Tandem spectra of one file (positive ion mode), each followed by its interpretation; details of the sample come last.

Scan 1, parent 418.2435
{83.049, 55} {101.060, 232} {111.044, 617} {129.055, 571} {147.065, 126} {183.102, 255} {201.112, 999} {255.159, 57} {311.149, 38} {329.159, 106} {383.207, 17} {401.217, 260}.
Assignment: Formula C20H32O8, ion [M+NH4]+. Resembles (AA-BD)2 cylic (C1CCCC(=O)OCCCCOC(=O)CCCCC(=O)OCCCCOC1=O) but not peak for peak; possibly an isomer. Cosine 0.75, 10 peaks. Retention time: 10.1 min.
Peak formulas, by exact mass: 83.049 C5H7O+; 101.060 C5H9O2+; 111.044 C6H7O2+; 129.055 C6H9O3+; 147.065 C6H11O4+; 183.102 C10H15O3+; 201.112 C10H17O4+; 255.159 C14H23O4+; 401.217 C20H33O8+ loss of NH3

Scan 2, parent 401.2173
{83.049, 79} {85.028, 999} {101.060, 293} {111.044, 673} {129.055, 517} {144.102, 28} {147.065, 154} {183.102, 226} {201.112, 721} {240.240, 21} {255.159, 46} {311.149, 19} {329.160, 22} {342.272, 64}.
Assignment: Best ion formula, uncertain: C20H33O8+. Retention time: 10.2 min.
Peak formulas, by exact mass: 83.049 C5H7O+; 85.028 C4H5O2+; 101.060 C5H9O2+; 111.044 C6H7O2+; 129.055 C6H9O3+; 147.065 C6H11O4+; 183.102 C10H15O3+; 201.112 C10H17O4+; 255.159 C14H23O4+

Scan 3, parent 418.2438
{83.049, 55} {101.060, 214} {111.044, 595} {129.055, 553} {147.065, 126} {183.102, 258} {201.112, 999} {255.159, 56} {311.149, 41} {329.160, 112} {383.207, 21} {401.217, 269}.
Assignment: [M+NH4]+ of C20H32O8. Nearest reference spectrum (AA-BD)2 cylic, O=C1CCCCC(=O)OCCCCOC(=O)CCCCC(=O)OCCCCO1; the fit is partial, so an isomer is as likely. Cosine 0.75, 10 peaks. Retention time: 10.2 min.
Peak formulas, by exact mass: 83.049 C5H7O+; 101.060 C5H9O2+; 111.044 C6H7O2+; 129.055 C6H9O3+; 147.065 C6H11O4+; 183.102 C10H15O3+; 201.112 C10H17O4+; 255.159 C14H23O4+; 401.217 C20H33O8+ loss of NH3

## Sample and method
Source given for the study: environmental samples
Acquired on: Q Exactive
Study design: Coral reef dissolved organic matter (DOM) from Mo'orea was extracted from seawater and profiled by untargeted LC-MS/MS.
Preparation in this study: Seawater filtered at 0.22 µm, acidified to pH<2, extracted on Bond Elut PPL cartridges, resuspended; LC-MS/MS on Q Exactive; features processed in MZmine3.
Method: Q Exactive LC-MS/MS, PPL extract
Material: seawater DOM (PPL extract)
Setting: coral reef, Mo'orea
Data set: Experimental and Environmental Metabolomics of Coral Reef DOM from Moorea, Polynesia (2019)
